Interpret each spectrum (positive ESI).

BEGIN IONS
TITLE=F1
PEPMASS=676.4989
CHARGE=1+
500.4674 41 C30H62NO4+ (loss of C6H8O6)
482.4567 100 C30H60NO3+ (loss of C6H10O7)
464.4458 7 C30H58NO2+
284.2945 24 C18H38NO+
266.2842 23 C18H36N+
216.1958 12 C12H26NO2+
95.0859 7 C7H11+
81.0705 4 C6H9+
60.0452 7 C2H6NO+
END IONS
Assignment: C36H70NO10+; most likely C36H69NO10 as [M+H]+. No structure assigned. (p = 0.96). Retention time: 11.3 min.
Candidates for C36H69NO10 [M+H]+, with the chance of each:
  CCCCCCCCCCCCCCCC(O)C(COC1OC(C(=O)O)C(O)C(O)C1O)NC(=O)C(O)CCCCCCCCCC (in silico): 19%
  something else: 81%

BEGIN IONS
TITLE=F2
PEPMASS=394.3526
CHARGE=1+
377.3258 17 C21H45O5+ (loss of NH3)
362.2772 4
195.1227 100 C8H19O5+ (loss of C13H29N)
177.1122 7
151.0965 5 C6H15O4+
133.0859 34
130.0863 8
107.0706 6 C4H11O3+
89.0602 73
87.0445 5 C4H7O2+
71.0862 9 C5H11+
57.0706 10 C4H9+
END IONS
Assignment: C21H48NO5+; most likely C21H44O5 as [M+NH4]+. No structure assigned. Class: Organooxygen compounds. (p = 0.96). Retention time: 11.3 min.
Candidates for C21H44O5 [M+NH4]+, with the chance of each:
  2-[2-[2-(2-tridecoxyethoxy)ethoxy]ethoxy]ethanol, CCCCCCCCCCCCCOCCOCCOCCOCCO: 30%
  2-[2-[2-[2-(11-methyldodecoxy)ethoxy]ethoxy]ethoxy]ethanol, CC(C)CCCCCCCCCCOCCOCCOCCOCCO: 5%
  something else: 65%

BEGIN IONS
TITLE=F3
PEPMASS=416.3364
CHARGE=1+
367.2841 22 C22H39O4+ (loss of CH7NO)
353.2683 100 C21H37O4+ (loss of C2H9NO)
335.2576 69
317.2473 24 C21H33O2+ (loss of C2H13NO3)
307.2628 20
299.2374 6 C21H31O+ (loss of C2H15NO4)
289.2521 7
279.2676 14
215.1009 31
215.0883 5
135.1171 7 C10H15+
121.1014 10 C9H13+
119.0858 7 C9H11+
111.0442 16 C6H7O2+
109.1016 7 C8H13+
95.0859 15 C7H11+
83.0861 5 C6H11+
81.0704 12 C6H9+
END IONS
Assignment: C23H46NO5+; most likely C23H42O5 as [M+NH4]+. No structure assigned. (p = 0.98). Retention time: 11.4 min.

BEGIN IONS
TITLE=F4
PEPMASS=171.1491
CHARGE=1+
171.1491 100 C9H19N2O+ precursor
89.0714 49 C3H9N2O+ (loss of C6H10)
83.0861 6 C6H11+ (loss of C3H8N2O)
72.0450 23 C3H6NO+ (loss of C6H13N)
END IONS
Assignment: C9H19N2O+; most likely C9H18N2O as [M+H]+. No structure assigned. (p = 0.90). Retention time: 11.5 min.
Candidates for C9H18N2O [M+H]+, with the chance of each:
  3-Cyclohexyl-1,1-dimethylurea, CN(C)C(=O)NC1CCCCC1: 28%
  something else: 72%

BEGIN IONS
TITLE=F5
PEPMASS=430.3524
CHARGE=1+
381.2990 39
367.2839 62 C22H39O4+ (loss of C2H9NO)
349.2736 88 C22H37O3+ (loss of C2H11NO2)
335.2937 21
331.2630 100 C22H35O2+ (loss of C2H13NO3)
321.2788 17 C21H37O2+ (loss of C3H11NO3)
216.8069 24
216.7935 62
137.1324 17 C10H17+
135.1168 19 C10H15+
123.1168 19 C9H15+
121.1014 18 C9H13+
109.1015 29 C8H13+
107.0859 15 C8H11+
97.1016 17 C7H13+
95.0860 65 C7H11+
81.0704 30 C6H9+
67.0549 15 C5H7+
END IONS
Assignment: C24H48NO5+; most likely C24H44O5 as [M+NH4]+. No structure assigned. (p = 0.95). Retention time: 11.4 min.
Candidates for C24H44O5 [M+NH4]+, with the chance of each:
  CCCCCCCCCCCCCCCCC1(OC)C=CC(CC(=O)OC)OO1: 17%
  something else: 83%

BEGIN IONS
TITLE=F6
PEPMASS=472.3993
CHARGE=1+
423.3445 6
405.3364 7 C26H45O3+ (loss of CH9NO2)
391.2839 8
227.1995 5
226.1801 7 C13H24NO2+
215.1776 16
215.1643 100 C12H23O3+
163.1480 7 C12H19+
137.1326 8 C10H17+
123.1170 7 C9H15+
121.1013 11 C9H13+
109.1013 14 C8H13+
107.0859 6 C8H11+
95.0859 13 C7H11+
83.0860 9 C6H11+
81.0705 10 C6H9+
74.0969 12 C4H12N+
69.0704 8 C5H9+
END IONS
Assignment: Composition C27H54NO5+; not identified further. (p = 0.91). Retention time: 11.4 min.

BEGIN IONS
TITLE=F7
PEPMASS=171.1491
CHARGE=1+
171.1491 100 C9H19N2O+ precursor
89.0714 48 C3H9N2O+ (loss of C6H10)
83.0861 6 C6H11+ (loss of C3H8N2O)
72.0450 22 C3H6NO+ (loss of C6H13N)
END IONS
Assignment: C9H19N2O+; most likely C9H18N2O as [M+H]+. No structure assigned. (p = 0.90). Retention time: 11.6 min.
Candidates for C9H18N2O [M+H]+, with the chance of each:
  3-Cyclohexyl-1,1-dimethylurea, CN(C)C(=O)NC1CCCCC1: 28%
  something else: 72%

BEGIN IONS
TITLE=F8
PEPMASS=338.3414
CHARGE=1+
338.3414 100 C22H44NO+ precursor
321.3150 23 C22H41O+ (loss of NH3)
303.3043 17 C22H39+ (loss of H2O + NH3)
149.1324 9 C11H17+ (loss of C11H27NO)
135.1168 11 C10H15+
121.1014 10 C9H13+
114.0916 8 C6H12NO+
111.1172 12 C8H15+
109.1015 11 C8H13+
100.0761 8 C5H10NO+
97.1016 24 C7H13+
95.0860 15 C7H11+
85.1017 7 C6H13+
83.0861 24 C6H11+
81.0705 13 C6H9+
71.0862 13 C5H11+
69.0705 20 C5H9+
57.0706 14 C4H9+
END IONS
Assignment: C22H43NO, seen as [M+H]+: FA 22:1 amide. Retention time: 11.4 min.

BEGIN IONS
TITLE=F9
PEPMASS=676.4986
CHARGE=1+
500.4674 39 C30H62NO4+ (loss of C6H8O6)
482.4568 100 C30H60NO3+ (loss of C6H10O7)
464.4460 7 C30H58NO2+
284.2945 24 C18H38NO+
266.2841 21 C18H36N+
216.1956 12 C12H26NO2+
95.0860 6 C7H11+
81.0705 5 C6H9+
60.0451 7 C2H6NO+
END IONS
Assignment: C36H70NO10+; most likely C36H69NO10 as [M+H]+. No structure assigned. (p = 0.96). Retention time: 11.6 min.
Candidates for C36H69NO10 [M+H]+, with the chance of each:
  CCCCCCCCCCCCCCCC(O)C(COC1OC(C(=O)O)C(O)C(O)C1O)NC(=O)C(O)CCCCCCCCCC (in silico): 19%
  something else: 81%

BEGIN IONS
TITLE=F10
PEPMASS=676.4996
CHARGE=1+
500.4670 35 C30H62NO4+ (loss of C6H8O6)
482.4566 100 C30H60NO3+ (loss of C6H10O7)
464.4474 8 C30H58NO2+
284.2946 24 C18H38NO+
266.2840 21 C18H36N+
216.1957 10 C12H26NO2+
215.0931 28
95.0860 5 C7H11+
60.0451 8 C2H6NO+
END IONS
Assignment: C36H70NO10+; most likely C36H69NO10 as [M+H]+. No structure assigned. (p = 0.96). Retention time: 11.6 min.
Candidates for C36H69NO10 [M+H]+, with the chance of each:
  CCCCCCCCCCCCCCCC(O)C(COC1OC(C(=O)O)C(O)C(O)C1O)NC(=O)C(O)CCCCCCCCCC (in silico): 19%
  something else: 81%

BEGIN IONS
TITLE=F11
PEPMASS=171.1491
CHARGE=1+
171.1491 100 C9H19N2O+ precursor
89.0714 48 C3H9N2O+ (loss of C6H10)
83.0861 6 C6H11+ (loss of C3H8N2O)
72.0450 22 C3H6NO+ (loss of C6H13N)
END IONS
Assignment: C9H19N2O+; most likely C9H18N2O as [M+H]+. No structure assigned. (p = 0.91). Retention time: 11.4 min.
Candidates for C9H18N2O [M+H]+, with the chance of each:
  3-Cyclohexyl-1,1-dimethylurea, CN(C)C(=O)NC1CCCCC1: 28%
  something else: 72%

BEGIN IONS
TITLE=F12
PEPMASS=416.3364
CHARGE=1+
367.2839 28 C22H39O4+ (loss of CH7NO)
353.2683 75 C21H37O4+ (loss of C2H9NO)
349.2740 7 C22H37O3+ (loss of CH9NO2)
335.2578 100 C21H35O3+ (loss of C2H11NO2)
317.2473 38 C21H33O2+ (loss of C2H13NO3)
307.2629 16 C20H35O2+ (loss of C3H11NO3)
289.2526 5 C20H33O+ (loss of C3H13NO4)
265.2524 8 C18H33O+ (loss of C5H13NO4)
135.1169 6 C10H15+
121.1015 8 C9H13+
113.0600 5 C6H9O2+
111.0443 5 C6H7O2+
109.1015 10 C8H13+
97.1016 6 C7H13+
95.0860 14 C7H11+
83.0861 7 C6H11+
81.0704 11 C6H9+
69.0705 5 C5H9+
END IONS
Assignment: C23H46NO5+; most likely C23H42O5 as [M+NH4]+. No structure assigned. (p = 0.98). Retention time: 11.3 min.

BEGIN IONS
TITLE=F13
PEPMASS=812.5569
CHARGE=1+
551.5029 40 C35H67O4+
539.2872 13
313.2734 100 C19H37O3+
239.2371 7 C16H31O+
221.0175 8
221.0063 12
220.9937 8 C6H5O9+
220.9750 11 C6H5O7S+
109.1015 8 C8H13+
97.1016 5 C7H13+
95.0859 13 C7H11+
85.1018 7 C6H13+
83.0860 7 C6H11+
81.0704 9 C6H9+
71.0862 10 C5H11+
57.0706 8 C4H9+
END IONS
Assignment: Lipid: SQDG 16:0_16:0 (C41H78O12S, [M+NH4]+). Retention time: 11.6 min.

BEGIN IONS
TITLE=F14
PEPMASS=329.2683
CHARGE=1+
315.2527 100 C18H35O4+ (loss of CH2)
269.2471 12
265.2157 10
237.2210 22 C16H29O+ (loss of C3H8O3)
219.2105 24 C16H27+ (loss of C3H10O4)
163.1481 7 C12H19+ (loss of C7H18O4)
149.1323 13 C11H17+ (loss of C8H20O4)
135.1169 17 C10H15+ (loss of C9H22O4)
123.1170 9 C9H15+
121.1013 13 C9H13+
109.1014 15 C8H13+
107.0859 7 C8H11+
97.1017 9 C7H13+
95.0860 22 C7H11+
83.0861 9 C6H11+
81.0704 20 C6H9+
69.0706 7 C5H9+
67.0549 8 C5H7+
END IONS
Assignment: C19H37O4+; most likely C19H36O4 as [M+H]+. No structure assigned. (p = 0.99). Retention time: 11.5 min.

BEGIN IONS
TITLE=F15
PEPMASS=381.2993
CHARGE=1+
381.2995 100 C23H41O4+ precursor
265.2524 14 C18H33O+ (loss of C5H8O3)
149.1326 5 C11H17+
135.1168 11 C10H15+
123.1170 6 C9H15+
121.1013 12 C9H13+
111.1172 7 C8H15+
109.1015 17 C8H13+
107.0859 6 C8H11+
97.1016 18 C7H13+
95.0860 32 C7H11+
93.0703 5 C7H9+
83.0861 20 C6H11+
81.0704 19 C6H9+
69.0705 22 C5H9+
67.0549 12 C5H7+
57.0706 6 C4H9+
55.0550 8 C4H7+
END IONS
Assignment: Composition C23H41O4+; not identified further. Class: Glycerolipids. (p = 1.00). Retention time: 11.5 min.

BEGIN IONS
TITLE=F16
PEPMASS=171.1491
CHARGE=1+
171.1492 100 C9H19N2O+ precursor
89.0715 48 C3H9N2O+ (loss of C6H10)
83.0861 5 C6H11+ (loss of C3H8N2O)
72.0451 22 C3H6NO+ (loss of C6H13N)
END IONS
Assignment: C9H19N2O+; most likely C9H18N2O as [M+H]+. No structure assigned. (p = 0.90). Retention time: 11.3 min.
Candidates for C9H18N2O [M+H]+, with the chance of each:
  3-Cyclohexyl-1,1-dimethylurea, CN(C)C(=O)NC1CCCCC1: 28%
  something else: 72%

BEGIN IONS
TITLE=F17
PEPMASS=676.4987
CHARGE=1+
500.4672 34 C30H62NO4+ (loss of C6H8O6)
482.4565 100 C30H60NO3+ (loss of C6H10O7)
464.4458 9 C30H58NO2+
284.2945 21 C18H38NO+
266.2840 20 C18H36N+
216.1958 9 C12H26NO2+
215.8588 18
95.0861 6 C7H11+
81.0704 6 C6H9+
60.0451 7 C2H6NO+
END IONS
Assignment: C36H70NO10+; most likely C36H69NO10 as [M+H]+. No structure assigned. (p = 0.96). Retention time: 11.4 min.
Candidates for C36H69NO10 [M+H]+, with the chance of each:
  CCCCCCCCCCCCCCCC(O)C(COC1OC(C(=O)O)C(O)C(O)C1O)NC(=O)C(O)CCCCCCCCCC (in silico): 19%
  something else: 81%

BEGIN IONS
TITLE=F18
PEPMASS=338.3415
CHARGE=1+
338.3414 100 C22H44NO+ precursor
321.3149 25 C22H41O+ (loss of NH3)
303.3043 16 C22H39+ (loss of H2O + NH3)
256.2632 7
149.1325 9 C11H17+ (loss of C11H27NO)
135.1168 12 C10H15+
121.1013 10 C9H13+
114.0916 10 C6H12NO+
111.1171 13 C8H15+
109.1015 11 C8H13+
100.0761 7 C5H10NO+
97.1016 23 C7H13+
95.0860 15 C7H11+
83.0861 24 C6H11+
81.0705 12 C6H9+
71.0862 11 C5H11+
69.0705 21 C5H9+
57.0706 12 C4H9+
END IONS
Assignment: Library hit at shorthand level: FA 22:1 amide | C22H43NO | [M+H]+. Retention time: 11.3 min.

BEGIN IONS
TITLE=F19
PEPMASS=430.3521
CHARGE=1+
430.3489 6 C24H48NO5+ precursor
381.2993 18
367.2839 100 C22H39O4+ (loss of C2H9NO)
363.2890 10 C23H39O3+ (loss of CH9NO2)
349.2735 68 C22H37O3+ (loss of C2H11NO2)
331.2629 29 C22H35O2+ (loss of C2H13NO3)
321.2780 18
313.2523 6 C22H33O+ (loss of C2H15NO4)
303.2678 9
293.2833 14
123.1170 6 C9H15+
121.1012 8 C9H13+
111.0442 13 C6H7O2+
109.1015 12 C8H13+
97.1016 10 C7H13+
95.0859 17 C7H11+
83.0861 6 C6H11+
81.0704 13 C6H9+
END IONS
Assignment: C24H48NO5+; most likely C24H44O5 as [M+NH4]+. No structure assigned. (p = 0.98). Retention time: 11.7 min.
Candidates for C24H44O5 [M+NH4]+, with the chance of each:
  CCCCCCCCCCCCCCCCC1(OC)C=CC(CC(=O)OC)OO1: 17%
  something else: 83%

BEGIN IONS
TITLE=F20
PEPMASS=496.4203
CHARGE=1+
283.1749 95 C12H27O7+
239.1493 5 C10H23O6+
177.1121 22
133.0860 68
130.0863 10
89.0602 100
END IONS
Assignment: C26H58NO7+; most likely C26H54O7 as [M+NH4]+. No structure assigned. Class: Organooxygen compounds. (p = 0.92). Retention time: 11.4 min.
Candidates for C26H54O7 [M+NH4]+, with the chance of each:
  3,6,9,12,15,18-Hexaoxadotriacontan-1-ol, CCCCCCCCCCCCCCOCCOCCOCCOCCOCCOCCO: 30%
  CCCCCCCCCCCCC(C)OCCOCCOCCOCCOCCOCCO (in silico): 7%
  something else: 63%

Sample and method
Source given for the study: Synechococcus and Environmental
Instrument: Q-Exactive HF
Preparation in this study: DOM extracted on PPL solid phase; LC-MS/MS on Q-Exactive HF in positive mode, data-dependent MS2.
Sample: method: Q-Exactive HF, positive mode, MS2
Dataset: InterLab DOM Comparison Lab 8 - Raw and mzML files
Tags: InterLab DOM Samples
